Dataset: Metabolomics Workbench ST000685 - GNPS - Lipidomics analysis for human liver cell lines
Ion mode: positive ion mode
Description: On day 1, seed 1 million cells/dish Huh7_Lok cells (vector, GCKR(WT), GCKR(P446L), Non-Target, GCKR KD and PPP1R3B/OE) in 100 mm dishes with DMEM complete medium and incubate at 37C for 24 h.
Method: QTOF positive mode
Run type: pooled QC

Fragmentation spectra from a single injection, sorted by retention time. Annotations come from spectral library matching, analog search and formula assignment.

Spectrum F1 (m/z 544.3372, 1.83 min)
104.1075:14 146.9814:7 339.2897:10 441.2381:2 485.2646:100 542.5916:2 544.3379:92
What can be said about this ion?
Likely formula C26H52NO7P ([M+Na]+, ion C26H52NNaO7P+). Likely class: Glycerophospholipids. (p = 0.94).
Peak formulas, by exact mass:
- m/z 104.1075 C5H14NO+
- m/z 146.9814 C2H5NaO4P+
- m/z 339.2897 C21H39O3+
- m/z 485.2646 C23H43NaO7P+ loss of C3H9N
- m/z 544.3379 C26H52NNaO7P+ (precursor)

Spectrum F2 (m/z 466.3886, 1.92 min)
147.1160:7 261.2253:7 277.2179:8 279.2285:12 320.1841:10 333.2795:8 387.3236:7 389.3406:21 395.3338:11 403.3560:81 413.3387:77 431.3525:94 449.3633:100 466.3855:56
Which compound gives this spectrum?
Composition C28H52NO4+; not identified further. (p = 1.00).
Peak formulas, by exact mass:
- m/z 147.1160 C11H15+
- m/z 333.2795 C22H37O2+
- m/z 387.3236 C26H43O2+ loss of C2H9NO2
- m/z 389.3406 C26H45O2+ loss of C2H7NO2
- m/z 403.3560 C27H47O2+ loss of CH5NO2
- m/z 413.3387 C28H45O2+ loss of 2 H2O + NH3
- m/z 431.3525 C28H47O3+ loss of H2O + NH3
- m/z 449.3633 C28H49O4+ loss of NH3
- m/z 466.3855 C28H52NO4+ (precursor)

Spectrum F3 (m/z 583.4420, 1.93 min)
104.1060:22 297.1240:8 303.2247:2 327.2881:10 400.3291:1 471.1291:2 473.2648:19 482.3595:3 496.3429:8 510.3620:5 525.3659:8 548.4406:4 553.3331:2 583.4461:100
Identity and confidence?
No confident match or formula.

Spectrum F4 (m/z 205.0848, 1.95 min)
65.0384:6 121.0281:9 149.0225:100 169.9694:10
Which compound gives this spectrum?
Composition C12H13O3+; not identified further. (p = 0.92).
Peak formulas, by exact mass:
- m/z 65.0384 C5H5+
- m/z 121.0281 C7H5O2+ loss of C5H8O
- m/z 149.0225 C8H5O3+ loss of C4H8

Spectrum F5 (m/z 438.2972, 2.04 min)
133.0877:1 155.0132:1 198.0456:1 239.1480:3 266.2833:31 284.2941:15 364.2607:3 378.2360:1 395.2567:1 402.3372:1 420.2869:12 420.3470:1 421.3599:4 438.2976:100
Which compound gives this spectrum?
C21H44NO6P, [M+H]+: LPE O-16:1 or an isomer (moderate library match).
Peak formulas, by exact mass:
- m/z 266.2833 C18H36N+
- m/z 284.2941 C18H38NO+
- m/z 364.2607 C18H39NO4P+ loss of C3H6O2
- m/z 420.2869 C21H43NO5P+ loss of H2O
- m/z 438.2976 C21H45NO6P+ (precursor)

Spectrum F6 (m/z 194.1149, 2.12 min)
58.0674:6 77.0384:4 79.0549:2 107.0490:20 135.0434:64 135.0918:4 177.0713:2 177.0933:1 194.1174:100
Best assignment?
Composition C11H16NO2+; not identified further. (p = 0.92).
Peak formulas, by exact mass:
- m/z 77.0384 C6H5+
- m/z 107.0490 C7H7O+ loss of C4H9NO
- m/z 135.0434 C8H7O2+ loss of C3H9N
- m/z 194.1174 C11H16NO2+ (precursor)

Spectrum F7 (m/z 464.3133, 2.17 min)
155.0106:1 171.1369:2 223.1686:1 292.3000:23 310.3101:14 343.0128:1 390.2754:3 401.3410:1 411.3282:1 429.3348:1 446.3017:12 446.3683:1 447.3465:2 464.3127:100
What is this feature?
[M+H]+ of LPE O-18:2, C23H46NO6P. (p = 0.94).
Peak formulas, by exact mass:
- m/z 171.1369 C10H19O2+
- m/z 292.3000 C20H38N+
- m/z 310.3101 C20H40NO+
- m/z 390.2754 C20H41NO4P+ loss of C3H6O2
- m/z 446.3017 C23H45NO5P+ loss of H2O
- m/z 464.3127 C23H47NO6P+ (precursor)

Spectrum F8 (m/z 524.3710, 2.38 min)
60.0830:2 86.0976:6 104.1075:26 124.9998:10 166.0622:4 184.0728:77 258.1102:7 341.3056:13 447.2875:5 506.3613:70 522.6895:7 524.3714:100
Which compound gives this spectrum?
lysophosphatidylcholine; LPC 18:0; C26H54NO7P; [M+H]+.
Peak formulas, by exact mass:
- m/z 104.1075 C5H14NO+
- m/z 124.9998 C2H6O4P+
- m/z 166.0622 C5H13NO3P+
- m/z 184.0728 C5H15NO4P+
- m/z 341.3056 C21H41O3+
- m/z 447.2875 C23H44O6P+ loss of C3H11NO
- m/z 506.3613 C26H53NO6P+ loss of H2O
- m/z 524.3714 C26H55NO7P+ (precursor)
